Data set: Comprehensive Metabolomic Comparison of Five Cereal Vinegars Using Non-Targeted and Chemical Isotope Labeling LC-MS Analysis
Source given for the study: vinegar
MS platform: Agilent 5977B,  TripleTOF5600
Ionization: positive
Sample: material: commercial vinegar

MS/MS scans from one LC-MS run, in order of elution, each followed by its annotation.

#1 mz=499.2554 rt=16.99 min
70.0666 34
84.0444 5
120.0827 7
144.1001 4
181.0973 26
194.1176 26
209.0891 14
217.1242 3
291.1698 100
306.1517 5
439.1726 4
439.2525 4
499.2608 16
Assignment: Ion C26H35N4O6+, likely [M+H]+ of C26H34N4O6; structure open.
Possible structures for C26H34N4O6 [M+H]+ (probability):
  CCOC(=O)C(Cc1ccccc1)NC(=O)C1CCCN1C(=O)C1CCCN1C(=O)C1CCC(=O)N1 (in silico): 10%
  other: 90%
Peaks:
  84.0444 C4H6NO+
  181.0973 C9H13N2O2+
  194.1176 C11H16NO2+
  209.0891 C5H13N4O5+
  291.1698 C16H23N2O3+
  306.1517 C20H20NO2+
  499.2608 C26H35N4O6+ precursor

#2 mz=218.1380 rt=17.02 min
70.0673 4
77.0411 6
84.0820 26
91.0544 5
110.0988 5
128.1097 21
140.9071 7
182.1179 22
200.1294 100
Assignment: Ion formula C10H20NO4+; adduct and structure open.
Peaks:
  84.0820 C5H10N+
  91.0544 C7H7+
  182.1179 C10H16NO2+ loss of 2 H2O
  200.1294 C10H18NO3+ loss of H2O

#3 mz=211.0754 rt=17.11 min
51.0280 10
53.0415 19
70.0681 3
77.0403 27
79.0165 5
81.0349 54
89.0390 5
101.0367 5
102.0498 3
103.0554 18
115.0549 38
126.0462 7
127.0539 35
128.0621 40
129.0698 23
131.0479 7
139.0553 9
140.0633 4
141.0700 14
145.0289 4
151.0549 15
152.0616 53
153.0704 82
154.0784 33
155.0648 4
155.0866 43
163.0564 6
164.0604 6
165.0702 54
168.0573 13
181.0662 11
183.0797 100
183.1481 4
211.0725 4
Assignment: Ion formula C14H11O2+; adduct and structure open.
Peaks:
  81.0349 C5H5O+
  89.0390 C7H5+
  103.0554 C8H7+
  115.0549 C9H7+ loss of C5H4O2
  127.0539 C10H7+ loss of C4H4O2
  128.0621 C10H8+•
  129.0698 C10H9+ loss of C4H2O2
  139.0553 C11H7+ loss of C3H4O2
  141.0700 C11H9+ loss of C3H2O2
  151.0549 C12H7+ loss of C2H4O2
  152.0616 C12H8+•
  153.0704 C12H9+ loss of C2H2O2
  154.0784 C12H10+•
  155.0866 C12H11+ loss of C2O2
  165.0702 C13H9+ loss of CH2O2
  168.0573 C12H8O+•
  181.0662 C13H9O+ loss of CH2O
  183.0797 C13H11O+ loss of CO

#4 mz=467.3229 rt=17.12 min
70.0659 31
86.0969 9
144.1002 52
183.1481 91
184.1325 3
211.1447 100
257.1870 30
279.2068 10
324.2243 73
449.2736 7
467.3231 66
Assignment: Ion C24H43N4O5+, likely [M+H]+ of C24H42N4O5; structure open.
Peaks:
  70.0659 C4H8N+
  86.0969 C5H12N+
  211.1447 C11H19N2O2+
  257.1870 C13H25N2O3+
  279.2068 C16H27N2O2+
  467.3231 C24H43N4O5+ precursor

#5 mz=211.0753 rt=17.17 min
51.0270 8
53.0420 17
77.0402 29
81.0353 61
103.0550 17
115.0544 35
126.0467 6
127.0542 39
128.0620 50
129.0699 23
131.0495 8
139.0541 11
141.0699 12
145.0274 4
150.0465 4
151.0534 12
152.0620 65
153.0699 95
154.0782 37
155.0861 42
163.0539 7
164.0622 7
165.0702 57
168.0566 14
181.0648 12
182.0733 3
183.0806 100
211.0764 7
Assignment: Ion formula C14H11O2+; adduct and structure open.
Peaks:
  103.0550 C8H7+
  115.0544 C9H7+ loss of C5H4O2
  127.0542 C10H7+ loss of C4H4O2
  128.0620 C10H8+•
  129.0699 C10H9+ loss of C4H2O2
  131.0495 C9H7O+ loss of C5H4O
  139.0541 C11H7+ loss of C3H4O2
  141.0699 C11H9+ loss of C3H2O2
  152.0620 C12H8+•
  153.0699 C12H9+ loss of C2H2O2
  154.0782 C12H10+•
  155.0861 C12H11+ loss of C2O2
  163.0539 C13H7+ loss of CH4O2
  165.0702 C13H9+ loss of CH2O2
  168.0566 C12H8O+•
  181.0648 C13H9O+ loss of CH2O
  183.0806 C13H11O+ loss of CO
  211.0764 C14H11O2+ precursor

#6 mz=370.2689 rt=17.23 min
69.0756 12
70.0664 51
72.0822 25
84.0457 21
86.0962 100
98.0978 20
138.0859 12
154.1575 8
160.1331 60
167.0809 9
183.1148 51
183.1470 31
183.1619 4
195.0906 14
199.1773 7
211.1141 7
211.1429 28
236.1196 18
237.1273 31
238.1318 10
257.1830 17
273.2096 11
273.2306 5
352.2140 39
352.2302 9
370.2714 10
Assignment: Ion formula C19H36N3O4+; adduct and structure open.
Peaks:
  70.0664 C4H8N+
  84.0457 C4H6NO+
  86.0962 C5H12N+
  98.0978 C6H12N+
  160.1331 C8H18NO2+
  167.0809 C8H11N2O2+
  195.0906 C10H13NO3+•
  273.2096 C18H27NO+•
  370.2714 C19H36N3O4+ precursor

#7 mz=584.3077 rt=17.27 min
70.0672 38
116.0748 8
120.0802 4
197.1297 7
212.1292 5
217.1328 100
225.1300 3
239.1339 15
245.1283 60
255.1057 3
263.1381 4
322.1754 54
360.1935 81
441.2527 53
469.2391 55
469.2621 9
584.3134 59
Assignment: Ion C30H42N5O7+, likely [M+H]+ of C30H41N5O7; structure open. Class: Polypeptides.
Peaks:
  120.0802 C8H10N+
  197.1297 C10H17N2O2+
  212.1292 C11H18NO3+
  245.1283 C14H17N2O2+
  322.1754 C16H24N3O4+
  360.1935 C19H26N3O4+
  469.2391 C29H31N3O3+•
  584.3134 C30H42N5O7+ precursor

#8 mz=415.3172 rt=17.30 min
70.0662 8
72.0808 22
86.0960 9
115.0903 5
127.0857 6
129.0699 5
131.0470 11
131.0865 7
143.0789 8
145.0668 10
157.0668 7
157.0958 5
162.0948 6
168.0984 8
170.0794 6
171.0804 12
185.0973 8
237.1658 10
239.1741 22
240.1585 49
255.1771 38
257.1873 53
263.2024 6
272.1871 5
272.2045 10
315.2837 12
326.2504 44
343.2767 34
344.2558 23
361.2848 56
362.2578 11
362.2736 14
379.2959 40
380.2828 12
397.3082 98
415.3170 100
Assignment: Formula only (level 4): C22H42N2O5, [M+H]+.
Peaks:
  70.0662 C4H8N+
  72.0808 C4H10N+
  86.0960 C5H12N+
  129.0699 C10H9+
  131.0865 C10H11+
  171.0804 C12H11O+
  185.0973 C13H13O+
  240.1585 C13H22NO3+
  257.1873 C13H25N2O3+
  272.1871 C14H26NO4+
  326.2504 C22H32NO+ loss of H11NO4
  343.2767 C22H35N2O+ loss of H8O4
  361.2848 C22H37N2O2+ loss of 3 H2O
  379.2959 C22H39N2O3+ loss of 2 H2O
  380.2828 C22H38NO4+ loss of H2O + NH3
  397.3082 C22H41N2O4+ loss of H2O
  415.3170 C22H43N2O5+ precursor

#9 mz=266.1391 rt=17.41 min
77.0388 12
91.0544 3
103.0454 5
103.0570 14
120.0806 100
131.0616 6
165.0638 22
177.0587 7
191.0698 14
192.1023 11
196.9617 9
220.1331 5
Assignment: Ion formula C14H20NO4+; adduct and structure open.
Peaks:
  77.0388 C6H5+
  120.0806 C8H10N+
  191.0698 C11H11O3+ loss of C3H9NO
  192.1023 C11H14NO2+ loss of C3H6O2
  220.1331 C13H18NO2+ loss of CH2O2

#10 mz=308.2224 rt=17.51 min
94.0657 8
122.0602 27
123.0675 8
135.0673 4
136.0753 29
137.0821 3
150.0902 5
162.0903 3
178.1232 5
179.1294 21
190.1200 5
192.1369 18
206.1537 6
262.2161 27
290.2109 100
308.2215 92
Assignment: Ion C18H30NO3+, likely [M+H]+ of C18H29NO3; structure open. Class: Pyridines and derivatives.
Peaks:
  94.0657 C6H8N+
  122.0602 C7H8NO+
  136.0753 C8H10NO+
  178.1232 C11H16NO+
  206.1537 C13H20NO+
  262.2161 C17H28NO+ loss of CH2O2
  290.2109 C18H28NO2+ loss of H2O
  308.2215 C18H30NO3+ precursor

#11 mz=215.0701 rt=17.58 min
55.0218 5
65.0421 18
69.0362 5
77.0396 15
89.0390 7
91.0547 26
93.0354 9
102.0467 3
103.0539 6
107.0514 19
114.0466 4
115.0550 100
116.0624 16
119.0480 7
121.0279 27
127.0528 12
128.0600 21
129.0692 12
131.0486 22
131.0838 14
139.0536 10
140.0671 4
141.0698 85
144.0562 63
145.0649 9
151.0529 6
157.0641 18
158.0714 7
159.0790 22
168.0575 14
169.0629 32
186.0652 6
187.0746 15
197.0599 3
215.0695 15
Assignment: Ion C13H11O3+, likely [M+H]+ of C13H10O3; structure open.
Peaks:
  77.0396 C6H5+
  89.0390 C7H5+
  91.0547 C7H7+
  103.0539 C8H7+
  115.0550 C9H7+
  116.0624 C9H8+•
  121.0279 C7H5O2+ loss of C6H6O
  129.0692 C10H9+ loss of C3H2O3
  131.0486 C9H7O+ loss of C4H4O2
  139.0536 C11H7+ loss of C2H4O3
  141.0698 C11H9+ loss of C2H2O3
  145.0649 C10H9O+ loss of C3H2O2
  168.0575 C12H8O+•
  187.0746 C12H11O2+ loss of CO
  215.0695 C13H11O3+ precursor

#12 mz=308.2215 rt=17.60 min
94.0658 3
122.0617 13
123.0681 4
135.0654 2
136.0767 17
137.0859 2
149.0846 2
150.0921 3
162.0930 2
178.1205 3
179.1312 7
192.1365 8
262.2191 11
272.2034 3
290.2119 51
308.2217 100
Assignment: Ion C18H30NO3+, likely [M+H]+ of C18H29NO3; structure open. Class: Pyridines and derivatives.
Peaks:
  94.0658 C6H8N+
  136.0767 C8H10NO+
  150.0921 C9H12NO+
  179.1312 C11H17NO+•
  262.2191 C17H28NO+ loss of CH2O2
  272.2034 C18H26NO+ loss of 2 H2O
  290.2119 C18H28NO2+ loss of H2O
  308.2217 C18H30NO3+ precursor
